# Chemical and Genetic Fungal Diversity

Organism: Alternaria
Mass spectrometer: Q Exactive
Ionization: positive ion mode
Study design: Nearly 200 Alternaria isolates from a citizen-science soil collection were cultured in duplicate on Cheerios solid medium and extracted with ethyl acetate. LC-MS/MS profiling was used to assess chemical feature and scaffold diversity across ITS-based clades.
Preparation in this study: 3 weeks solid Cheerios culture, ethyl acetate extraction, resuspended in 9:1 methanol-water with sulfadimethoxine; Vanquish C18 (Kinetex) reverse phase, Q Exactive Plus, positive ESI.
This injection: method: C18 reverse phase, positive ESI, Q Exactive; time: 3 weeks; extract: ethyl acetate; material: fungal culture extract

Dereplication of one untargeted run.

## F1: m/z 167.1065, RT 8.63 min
peak 67.054 / 7 = C5H7+, peak 79.054 / 45 = C6H7+ loss of C4H8O2, peak 81.070 / 19 = C6H9+ loss of C4H6O2, peak 83.049 / 4 = C5H7O+ loss of C5H8O, peak 91.054 / 4 = C7H7+ loss of C3H8O2, peak 93.070 / 26 = C7H9+ loss of C3H6O2, peak 95.085 / 5 = C7H11+ loss of C3H4O2, peak 97.028 / 15 = C5H5O2+ loss of C5H10, peak 97.065 / 17 = C6H9O+ loss of C4H6O, peak 107.049 / 4 = C7H7O+ loss of C3H8O, peak 107.085 / 7 = C8H11+ loss of C2H4O2, peak 109.028 / 4 = C6H5O2+ loss of C4H10, peak 111.044 / 22 = C6H7O2+ loss of C4H8, peak 121.101 / 62, peak 122.104 / 4, peak 123.080 / 12 = C8H11O+ loss of C2H4O, peak 125.060 / 63 = C7H9O2+ loss of C3H6, peak 126.063 / 3, peak 127.039 / 9, peak 131.085 / 6 = C10H11+ loss of 2 H2O, peak 149.096 / 22 = C10H13O+ loss of H2O, peak 167.107 / 100 = C10H15O2+ precursor
Result: The ion is C10H15O2+. (p = 1.00)

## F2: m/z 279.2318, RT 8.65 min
peak 67.054 / 68 = C5H7+, peak 69.070 / 13 = C5H9+, peak 71.086 / 12 = C5H11+, peak 81.070 / 100 = C6H9+, peak 83.085 / 11 = C6H11+, peak 93.070 / 13 = C7H9+, peak 95.085 / 93 = C7H11+, peak 97.101 / 9 = C7H13+, peak 99.080 / 10 = C6H11O+, peak 107.086 / 13 = C8H11+, peak 109.101 / 46 = C8H13+, peak 121.101 / 15, peak 123.117 / 32 = C9H15+, peak 131.086 / 8 = C10H11+, peak 135.117 / 12 = C10H15+, peak 137.132 / 18 = C10H17+, peak 147.117 / 9 = C11H15+, peak 149.023 / 20, peak 149.132 / 10 = C11H17+, peak 173.133 / 10, peak 261.221 / 8 = C18H29O+ loss of H2O, peak 279.232 / 53 = C18H31O2+ precursor
Result: The ion is C18H31O2+. (p = 1.00)

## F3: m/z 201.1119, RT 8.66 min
peak 67.054 / 7 = C5H7+, peak 79.054 / 25 = C6H7+, peak 81.070 / 7 = C6H9+, peak 93.070 / 28 = C7H9+, peak 95.085 / 9 = C7H11+, peak 97.065 / 6 = C6H9O+, peak 109.101 / 20 = C8H13+ loss of C2H4O4, peak 119.085 / 25 = C9H11+ loss of CH6O4, peak 121.065 / 8 = C8H9O+ loss of C2H8O3, peak 121.101 / 18, peak 123.044 / 9 = C7H7O2+ loss of C3H10O2, peak 123.080 / 9 = C8H11O+ loss of C2H6O3, peak 137.096 / 27 = C9H13O+ loss of CH2O2 + H2O, peak 139.112 / 6 = C9H15O+ loss of CH2O3, peak 147.080 / 26 = C10H11O+ loss of 3 H2O, peak 154.094 / 14, peak 158.053 / 11, peak 165.091 / 100 = C10H13O2+ loss of 2 H2O, peak 166.094 / 7, peak 182.089 / 9, peak 183.102 / 66 = C10H15O3+ loss of H2O, peak 201.112 / 48 = C10H17O4+ precursor
Result: The ion is C10H17O4+. (p = 1.00)

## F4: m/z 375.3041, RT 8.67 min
peak 55.055 / 3 = C4H7+, peak 57.070 / 7 = C4H9+, peak 69.070 / 44 = C5H9+, peak 81.070 / 3 = C6H9+, peak 83.085 / 11 = C6H11+, peak 95.085 / 4 = C7H11+, peak 109.101 / 3 = C8H13+, peak 157.101 / 10 = C12H13+, peak 195.117 / 6 = C15H15+, peak 197.132 / 3 = C15H17+, peak 207.117 / 2 = C16H15+, peak 209.132 / 8 = C16H17+, peak 211.148 / 5 = C16H19+, peak 221.132 / 3 = C17H17+, peak 223.148 / 9 = C17H19+, peak 234.140 / 2, peak 235.148 / 8 = C18H19+, peak 249.164 / 32 = C19H21+, peak 250.171 / 20 = C19H22+•, peak 251.179 / 19 = C19H23+, peak 291.211 / 2 = C22H27+ loss of C6H12, peak 375.304 / 100 = C28H39+ precursor
Result: The ion is C28H39+. (p = 1.00)

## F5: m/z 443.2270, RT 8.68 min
peak 71.086 / 31 = C5H11+, peak 81.033 / 8 = C5H5O+, peak 97.028 / 6 = C5H5O2+, peak 99.080 / 28 = C6H11O+, peak 109.028 / 100 = C6H5O2+, peak 110.032 / 4, peak 127.039 / 62 = C6H7O3+, peak 128.042 / 2, peak 139.039 / 6 = C7H7O3+, peak 169.049 / 22 = C8H9O4+
Result: The ion is C22H35O9+. (p = 0.97)

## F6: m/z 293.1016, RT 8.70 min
peak 69.034 / 3 = C4H5O+, peak 69.070 / 5, peak 81.070 / 5, peak 83.085 / 6, peak 95.085 / 5, peak 97.101 / 5, peak 109.101 / 4, peak 121.101 / 3, peak 197.060 / 3 = C13H9O2+ loss of C2H8O4, peak 198.067 / 3, peak 201.091 / 7 = C13H13O2+ loss of C2H4O4, peak 203.107 / 3 = C13H15O2+ loss of C2H2O4, peak 211.075 / 4 = C14H11O2+ loss of CH6O4, peak 213.091 / 6 = C14H13O2+ loss of CH4O4, peak 229.086 / 24 = C14H13O3+ loss of CH2O2 + H2O, peak 231.101 / 4 = C14H15O3+ loss of CH2O3, peak 239.070 / 7 = C15H11O3+ loss of 3 H2O, peak 257.081 / 100 = C15H13O4+ loss of 2 H2O, peak 258.084 / 9, peak 275.091 / 31 = C15H15O5+ loss of H2O, peak 275.273 / 3, peak 293.102 / 4 = C15H17O6+ precursor
Result: Tentative: Altenuene (C15H16O6, [M+H]+), COc1cc(O)c2c(c1)C1=CC(O)C(O)CC1(C)OC2=O, or a close isomer. (Organoheterocyclic compounds > Benzopyrans)

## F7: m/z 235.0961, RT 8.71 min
peak 57.070 / 10 = C4H9+, peak 81.070 / 3, peak 95.085 / 3, peak 119.086 / 4, peak 129.070 / 4, peak 147.117 / 4, peak 158.073 / 3, peak 159.117 / 3, peak 161.060 / 4, peak 161.096 / 17 = C11H13O+ loss of C2H2O3, peak 174.068 / 9, peak 175.075 / 31 = C11H11O2+ loss of C2H4O2, peak 175.111 / 4, peak 179.106 / 13 = C11H15O2+ loss of C2O2, peak 185.060 / 16 = C12H9O2+ loss of CH6O2, peak 189.091 / 33 = C12H13O2+ loss of CH2O2, peak 191.070 / 44 = C11H11O3+ loss of C2H4O, peak 192.074 / 3, peak 195.065 / 11 = C10H11O4+ loss of C3H4, peak 217.086 / 98 = C13H13O3+ loss of H2O, peak 218.089 / 8, peak 235.096 / 100 = C13H15O4+ precursor
Result: C13H15O4+; most likely C13H14O4 as [M+H]+. No structure assigned. (p = 0.84)

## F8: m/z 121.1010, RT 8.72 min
peak 53.039 / 6 = C4H5+ loss of C5H8, peak 55.018 / 4, peak 55.055 / 7 = C4H7+ loss of C5H6, peak 65.039 / 4 = C5H5+ loss of C4H8, peak 67.054 / 6 = C5H7+ loss of C4H6, peak 79.054 / 36 = C6H7+ loss of C3H6, peak 91.054 / 27 = C7H7+ loss of C2H6, peak 92.049 / 3, peak 92.058 / 2, peak 93.070 / 100 = C7H9+ loss of C2H4, peak 94.065 / 7, peak 94.073 / 6, peak 95.049 / 14, peak 103.054 / 6, peak 105.045 / 3, peak 105.070 / 10 = C8H9+ loss of CH4, peak 119.085 / 2, peak 121.101 / 55
Result: The ion is C9H13+. (p = 1.00)

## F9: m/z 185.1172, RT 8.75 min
peak 67.054 / 26 = C5H7+, peak 79.054 / 14 = C6H7+, peak 81.070 / 100 = C6H9+, peak 82.073 / 4, peak 93.070 / 18 = C7H9+ loss of C3H8O3, peak 95.085 / 7 = C7H11+ loss of C3H6O3, peak 97.065 / 4 = C6H9O+ loss of C4H8O2, peak 107.085 / 3, peak 111.044 / 4 = C6H7O2+ loss of C4H10O, peak 121.101 / 100, peak 122.104 / 6, peak 123.081 / 3, peak 123.117 / 34 = C9H15+ loss of CH2O3, peak 125.060 / 13 = C7H9O2+ loss of C3H8O, peak 131.085 / 6 = C10H11+ loss of 3 H2O, peak 139.075 / 4, peak 139.112 / 8 = C9H15O+ loss of CH2O2, peak 149.096 / 22 = C10H13O+ loss of 2 H2O, peak 167.070 / 3, peak 167.107 / 70 = C10H15O2+ loss of H2O, peak 168.110 / 5, peak 185.117 / 92 = C10H17O3+ precursor
Result: C10H17O3+; most likely C10H16O3 as [M+H]+. No structure assigned. (p = 0.94)

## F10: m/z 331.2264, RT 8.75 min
peak 109.101 / 6 = C8H13+, peak 133.101 / 9 = C10H13+, peak 171.117 / 6 = C13H15+, peak 187.112 / 7 = C13H15O+, peak 197.133 / 7 = C15H17+, peak 209.132 / 6, peak 211.148 / 19 = C16H19+, peak 213.163 / 5 = C16H21+, peak 223.148 / 15, peak 224.155 / 8 = C17H20+•, peak 227.143 / 6 = C16H19O+, peak 229.159 / 6 = C16H21O+, peak 239.143 / 13, peak 241.159 / 6 = C17H21O+ loss of C4H10O2, peak 257.154 / 9 = C17H21O2+ loss of C4H10O, peak 265.195 / 6 = C20H25+ loss of CH6O3, peak 267.211 / 7 = C20H27+ loss of CH2O2 + H2O, peak 277.195 / 13 = C21H25+ loss of 3 H2O, peak 283.205 / 5 = C20H27O+ loss of CH4O2, peak 295.205 / 25 = C21H27O+ loss of 2 H2O, peak 313.216 / 15 = C21H29O2+ loss of H2O, peak 331.227 / 100 = C21H31O3+ precursor
Result: C21H31O3+; most likely C21H30O3 as [M+H]+. No structure assigned. (p = 0.80)

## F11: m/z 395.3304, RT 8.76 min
peak 57.070 / 18 = C4H9+, peak 69.070 / 100 = C5H9+, peak 81.070 / 9 = C6H9+, peak 83.085 / 31 = C6H11+, peak 95.085 / 6 = C7H11+, peak 109.101 / 6 = C8H13+, peak 125.132 / 15 = C9H17+, peak 157.101 / 6 = C12H13+, peak 159.117 / 5 = C12H15+, peak 197.133 / 5 = C15H17+, peak 199.148 / 6 = C15H19+, peak 211.148 / 9 = C16H19+, peak 213.164 / 6 = C16H21+, peak 251.179 / 16 = C19H23+, peak 253.195 / 8 = C19H25+, peak 269.189 / 9 = C19H25O+, peak 271.205 / 5 = C19H27O+, peak 293.226 / 7 = C22H29+, peak 307.242 / 5 = C23H31+ loss of C5H12O, peak 311.237 / 7 = C22H31O+ loss of C6H12, peak 377.320 / 14 = C28H41+ loss of H2O, peak 395.329 / 38 = C28H43O+ precursor
Result: The ion is C28H43O+. Likely class: Steroids and steroid derivatives. (p = 1.00)

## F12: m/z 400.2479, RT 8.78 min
peak 71.086 / 58, peak 81.070 / 14 = C6H9+, peak 84.044 / 14 = C4H6NO+, peak 95.085 / 12 = C7H11+, peak 99.080 / 69, peak 105.070 / 22 = C8H9+, peak 107.085 / 20 = C8H11+, peak 109.028 / 13, peak 109.101 / 9 = C8H13+, peak 119.085 / 11 = C9H11+, peak 127.039 / 30, peak 131.086 / 10 = C10H11+, peak 145.101 / 35 = C11H13+, peak 159.117 / 16 = C12H15+, peak 178.086 / 17 = C10H12NO2+, peak 188.055 / 15, peak 196.097 / 37 = C10H14NO3+, peak 200.092 / 15, peak 201.164 / 100 = C15H21+, peak 345.161 / 10, peak 382.234 / 16, peak 400.244 / 32 = C24H34NO4+ precursor
Result: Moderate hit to Altersetin, CC=CC=CC1C=CC2CC(C)CCC2C1(C)C(O)=C1C(=O)C(C(C)O)N=C1O; C24H33NO4 as [M+H]+. The formula is firmer than the structure. The spectrum does not separate it from CC=CC=CC1C=CC2CC(C)CCC2C1(C)C(=O)c1c(O)[nH]c(C(C)O)c1O. Class: Pyrrolines.

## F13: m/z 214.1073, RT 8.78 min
peak 57.070 / 10 = C4H9+, peak 69.070 / 3, peak 81.070 / 3, peak 85.065 / 6 = C5H9O+, peak 86.096 / 7 = C5H12N+, peak 88.076 / 3, peak 95.086 / 3, peak 102.019 / 2, peak 109.028 / 2, peak 129.091 / 3, peak 137.060 / 3, peak 140.034 / 4, peak 151.075 / 2, peak 154.086 / 3, peak 155.034 / 9 = C7H7O4+ loss of C3H9N, peak 155.070 / 23 = C8H11O3+ loss of C2H5NO, peak 172.097 / 100 = C8H14NO3+ loss of C2H2O, peak 173.100 / 5, peak 179.070 / 3, peak 196.097 / 6 = C10H14NO3+ loss of H2O, peak 197.081 / 4 = C10H13O4+ loss of NH3, peak 214.107 / 50 = C10H16NO4+ precursor
Result: The ion is C10H16NO4+. (p = 1.00)

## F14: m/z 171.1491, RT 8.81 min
peak 55.055 / 4 = C4H7+, peak 57.070 / 2, peak 67.054 / 2, peak 69.070 / 2, peak 72.044 / 34 = C3H6NO+ loss of C6H13N, peak 81.070 / 3 = C6H9+ loss of C3H10N2O, peak 83.085 / 9 = C6H11+ loss of C3H8N2O, peak 84.044 / 9 = C4H6NO+ loss of C5H13N, peak 85.028 / 2, peak 89.071 / 61 = C3H9N2O+ loss of C6H10, peak 100.112 / 3 = C6H14N+ loss of C3H5NO, peak 107.085 / 4 = C8H11+ loss of CH8N2O, peak 109.065 / 2, peak 109.101 / 4 = C8H13+ loss of CH6N2O, peak 111.044 / 4, peak 111.080 / 3 = C7H11O+ loss of C2H8N2, peak 125.060 / 6, peak 125.096 / 2, peak 130.050 / 15, peak 153.054 / 2, peak 153.091 / 4, peak 171.149 / 100 = C9H19N2O+ precursor
Result: C9H19N2O+; most likely C9H18N2O as [M+H]+. No structure assigned. (p = 0.94).
Ranked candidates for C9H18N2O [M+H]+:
- 3-Cyclohexyl-1,1-dimethylurea, CN(C)C(=O)NC1CCCCC1: 14%
- not listed: 86%

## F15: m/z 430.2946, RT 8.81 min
peak 119.085 / 4 = C9H11+, peak 161.132 / 10 = C12H17+, peak 163.148 / 6 = C12H19+, peak 170.117 / 29 = C9H16NO2+ from *c1c(O)c(C(C)CC)n(C)c1O, peak 182.118 / 27 = C10H16NO2+, peak 196.097 / 8 = C10H14NO3+ from *C(=O)c1c(O)c(C(C)CC)n(C)c1O, peak 196.133 / 6 = C11H18NO2+, peak 213.164 / 6 = C16H21+, peak 214.107 / 100 = C10H16NO4+, peak 215.111 / 5, peak 225.164 / 6 = C17H21+, peak 243.174 / 4 = C17H23O+, peak 261.185 / 4 = C17H25O2+ from *C(=O)C1C2C(C)CC(C)CC2C=CC1C1(C)OC1C, peak 316.226 / 7 = C20H30NO2+, peak 340.227 / 11 = C22H30NO2+ loss of C4H10O2, peak 358.237 / 12 = C22H32NO3+ from *C1C=CC2CC(C)CC(C)C2C1C(=O)c1c(O)c(C(C)CC)n(C)c1O, peak 384.289 / 5 = C25H38NO2+ loss of CH2O2, peak 388.284 / 5 = C24H38NO3+ loss of C2H2O, peak 394.274 / 16 = C26H36NO2+ loss of 2 H2O, peak 412.284 / 81 = C26H38NO3+ loss of H2O, peak 413.287 / 13, peak 430.295 / 12 = C26H40NO4+ precursor
Result: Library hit: CCC(C)c1c(O)c(C(=O)C2C3C(C)CC(C)CC3C=CC2C2(C)OC2C)c(O)n1C; C26H39NO4; [M+H]+. Regioisomers cannot be ruled out by MS2.

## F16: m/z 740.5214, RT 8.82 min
peak 55.055 / 4 = C4H7+, peak 67.054 / 21 = C5H7+, peak 69.070 / 8 = C5H9+, peak 79.054 / 5 = C6H7+, peak 81.070 / 27 = C6H9+, peak 83.085 / 6 = C6H11+, peak 91.054 / 3, peak 93.070 / 8 = C7H9+, peak 95.085 / 23 = C7H11+, peak 97.101 / 4, peak 107.085 / 5 = C8H11+, peak 109.101 / 12 = C8H13+, peak 121.101 / 6, peak 123.117 / 7 = C9H15+, peak 133.101 / 4 = C10H13+, peak 135.117 / 3, peak 263.237 / 5 = C18H31O+, peak 306.279 / 100 = C20H36NO+, peak 307.282 / 13, peak 337.273 / 16 = C21H37O3+, peak 599.503 / 53 = C39H67O4+, peak 600.506 / 16
Result: PE 36:4, C41H74NO8P, [M+H]+; phosphatidylethanolamine by its class-specific fragments.

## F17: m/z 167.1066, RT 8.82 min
peak 67.054 / 8 = C5H7+, peak 79.054 / 44 = C6H7+ loss of C4H8O2, peak 80.057 / 3, peak 81.070 / 19 = C6H9+ loss of C4H6O2, peak 83.049 / 3 = C5H7O+ loss of C5H8O, peak 91.054 / 3 = C7H7+ loss of C3H8O2, peak 93.070 / 27 = C7H9+ loss of C3H6O2, peak 95.085 / 5 = C7H11+ loss of C3H4O2, peak 97.065 / 18 = C6H9O+ loss of C4H6O, peak 107.049 / 5 = C7H7O+ loss of C3H8O, peak 107.085 / 7 = C8H11+ loss of C2H4O2, peak 111.044 / 22 = C6H7O2+ loss of C4H8, peak 121.101 / 61, peak 122.104 / 5, peak 123.080 / 13 = C8H11O+ loss of C2H4O, peak 125.060 / 61 = C7H9O2+ loss of C3H6, peak 126.063 / 3, peak 127.039 / 3, peak 131.085 / 6 = C10H11+ loss of 2 H2O, peak 139.112 / 3 = C9H15O+ loss of CO, peak 149.096 / 22 = C10H13O+ loss of H2O, peak 167.106 / 100 = C10H15O2+ precursor
Result: C10H15O2+; most likely C10H14O2 as [M+H]+. No structure assigned. (p = 0.78)

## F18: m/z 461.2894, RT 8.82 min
peak 67.054 / 19 = C5H7+, peak 69.070 / 13 = C5H9+, peak 81.070 / 26 = C6H9+, peak 93.070 / 11 = C7H9+, peak 95.086 / 27 = C7H11+, peak 107.086 / 10 = C8H11+, peak 109.101 / 15 = C8H13+, peak 121.101 / 10, peak 123.044 / 8 = C7H7O2+, peak 153.055 / 9 = C8H9O3+, peak 155.070 / 10 = C8H11O3+, peak 161.132 / 8 = C12H17+, peak 165.054 / 12 = C9H9O3+, peak 167.070 / 15 = C9H11O3+, peak 181.049 / 13 = C9H9O4+, peak 183.065 / 27 = C9H11O4+, peak 383.258 / 9 = C25H35O3+ loss of C2H6O3, peak 397.273 / 9 = C26H37O3+ loss of CH2O2 + H2O, peak 411.252 / 12 = C26H35O4+ loss of CH6O2, peak 425.269 / 21 = C27H37O4+ loss of 2 H2O, peak 443.279 / 39 = C27H39O5+ loss of H2O, peak 461.289 / 100 = C27H41O6+ precursor
Result: The ion is C27H41O6+. (p = 0.99)

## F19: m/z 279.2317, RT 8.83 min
peak 67.054 / 67 = C5H7+, peak 69.070 / 15 = C5H9+, peak 71.086 / 9 = C5H11+, peak 81.070 / 100 = C6H9+, peak 83.085 / 10 = C6H11+, peak 93.070 / 13 = C7H9+, peak 95.085 / 93 = C7H11+, peak 99.080 / 10 = C6H11O+, peak 107.085 / 15 = C8H11+, peak 109.101 / 51 = C8H13+, peak 121.101 / 13, peak 123.117 / 31 = C9H15+, peak 135.117 / 10 = C10H15+, peak 137.133 / 20 = C10H17+, peak 140.034 / 8, peak 147.117 / 11 = C11H15+, peak 149.023 / 19, peak 173.133 / 11, peak 243.065 / 9, peak 261.076 / 8, peak 261.221 / 10 = C18H29O+ loss of H2O, peak 279.231 / 57 = C18H31O2+ precursor
Result: The ion is C18H31O2+. (p = 1.00)

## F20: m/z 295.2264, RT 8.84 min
peak 67.054 / 38 = C5H7+, peak 69.070 / 29 = C5H9+, peak 71.086 / 39 = C5H11+, peak 79.054 / 25 = C6H7+, peak 81.070 / 53 = C6H9+, peak 93.070 / 43 = C7H9+, peak 95.049 / 23 = C6H7O+, peak 95.086 / 42 = C7H11+, peak 99.080 / 36 = C6H11O+, peak 107.085 / 36 = C8H11+, peak 109.101 / 31 = C8H13+, peak 121.101 / 34, peak 135.117 / 27 = C10H15+, peak 147.117 / 23 = C11H15+, peak 151.112 / 40 = C10H15O+, peak 161.133 / 25 = C12H17+, peak 179.143 / 38 = C12H19O+, peak 217.086 / 24, peak 241.086 / 44, peak 259.096 / 60, peak 277.107 / 32, peak 277.216 / 100 = C18H29O2+ loss of H2O
Result: The ion is C18H31O3+. Possibly formed in the source. (p = 1.00)

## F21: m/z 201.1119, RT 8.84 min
peak 67.054 / 7 = C5H7+, peak 79.054 / 26 = C6H7+, peak 81.070 / 7 = C6H9+, peak 93.070 / 29 = C7H9+, peak 95.085 / 8 = C7H11+, peak 97.065 / 6 = C6H9O+, peak 109.101 / 20 = C8H13+ loss of C2H4O4, peak 119.085 / 23 = C9H11+ loss of CH6O4, peak 121.065 / 8 = C8H9O+ loss of C2H8O3, peak 121.101 / 21, peak 123.044 / 8 = C7H7O2+ loss of C3H10O2, peak 123.080 / 8 = C8H11O+ loss of C2H6O3, peak 137.096 / 28 = C9H13O+ loss of CH2O2 + H2O, peak 139.112 / 6 = C9H15O+ loss of CH2O3, peak 147.080 / 26 = C10H11O+ loss of 3 H2O, peak 154.094 / 16, peak 158.053 / 11, peak 165.091 / 100 = C10H13O2+ loss of 2 H2O, peak 166.094 / 6, peak 182.089 / 9, peak 183.102 / 64 = C10H15O3+ loss of H2O, peak 201.112 / 50 = C10H17O4+ precursor
Result: The ion is C10H17O4+. (p = 1.00)

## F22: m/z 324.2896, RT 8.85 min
peak 55.054 / 3, peak 57.070 / 5 = C4H9+, peak 62.060 / 100 = C2H8NO+, peak 67.054 / 8 = C5H7+, peak 69.070 / 8 = C5H9+, peak 71.086 / 4, peak 81.070 / 11 = C6H9+, peak 83.085 / 6 = C6H11+, peak 93.070 / 3, peak 95.085 / 12 = C7H11+, peak 97.101 / 5 = C7H13+, peak 107.086 / 3, peak 109.101 / 8 = C8H13+, peak 121.101 / 3, peak 123.117 / 3, peak 135.117 / 3, peak 149.132 / 3, peak 247.242 / 3, peak 284.295 / 55, peak 306.279 / 5 = C20H36NO+ loss of H2O, peak 307.266 / 3, peak 324.289 / 17 = C20H38NO2+ precursor
Result: NAE 18:2, C20H37NO2, [M+H]+; N-acylethanolamine by its class-specific fragments.

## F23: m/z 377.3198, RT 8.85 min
peak 57.070 / 19 = C4H9+, peak 69.070 / 100 = C5H9+, peak 81.070 / 19 = C6H9+, peak 83.085 / 30 = C6H11+, peak 95.085 / 7 = C7H11+, peak 107.085 / 5 = C8H11+, peak 109.101 / 7 = C8H13+, peak 123.117 / 5 = C9H15+, peak 125.132 / 12 = C9H17+, peak 155.085 / 7 = C12H11+, peak 157.101 / 23 = C12H13+, peak 159.117 / 15 = C12H15+, peak 171.117 / 6 = C13H15+, peak 183.117 / 9 = C14H15+, peak 197.132 / 7 = C15H17+, peak 199.148 / 6 = C15H19+, peak 211.148 / 7 = C16H19+, peak 251.179 / 18 = C19H23+, peak 252.186 / 9, peak 253.195 / 10 = C19H25+, peak 293.226 / 10 = C22H29+ loss of C6H12, peak 377.320 / 83 = C28H41+ precursor
Result: The ion is C28H41+. Likely class: Steroids and steroid derivatives. (p = 1.00)

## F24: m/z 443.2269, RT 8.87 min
peak 57.070 / 2, peak 69.070 / 8 = C5H9+, peak 71.086 / 33 = C5H11+, peak 81.033 / 7 = C5H5O+, peak 81.070 / 4 = C6H9+, peak 83.085 / 5 = C6H11+, peak 95.086 / 4 = C7H11+, peak 97.028 / 6 = C5H5O2+, peak 99.080 / 33 = C6H11O+, peak 107.085 / 3, peak 109.028 / 100 = C6H5O2+, peak 109.101 / 4, peak 110.032 / 3, peak 119.086 / 2, peak 121.101 / 2, peak 123.117 / 2, peak 127.039 / 66 = C6H7O3+, peak 128.042 / 2, peak 135.117 / 3, peak 139.039 / 6 = C7H7O3+, peak 149.132 / 2, peak 169.049 / 25 = C8H9O4+
Result: The ion is C22H35O9+. (p = 0.97)

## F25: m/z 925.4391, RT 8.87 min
peak 71.086 / 44 = C5H11+, peak 81.033 / 13 = C5H5O+, peak 97.028 / 10 = C5H5O2+, peak 99.080 / 49 = C6H11O+, peak 109.028 / 77 = C6H5O2+, peak 110.032 / 3, peak 127.039 / 31 = C6H7O3+, peak 139.039 / 6 = C7H7O3+, peak 169.049 / 14 = C8H9O4+, peak 307.115 / 5 = C14H20NaO6+, peak 367.136 / 4 = C16H24NaO8+, peak 465.209 / 3, peak 483.219 / 4 = C22H36NaO10+, peak 651.260 / 3, peak 749.332 / 4, peak 785.354 / 19 = C36H58NaO17+, peak 786.357 / 3, peak 809.355 / 10 = C38H58NaO17+, peak 841.417 / 9 = C40H66NaO17+ loss of C4H4O2, peak 865.417 / 14 = C42H66NaO17+ loss of C2H4O2, peak 866.421 / 3, peak 925.439 / 100 = C44H70NaO19+ precursor
Result: C44H70NaO19+; most likely C44H70O19 as [M+Na]+. No structure assigned. (p = 0.91)
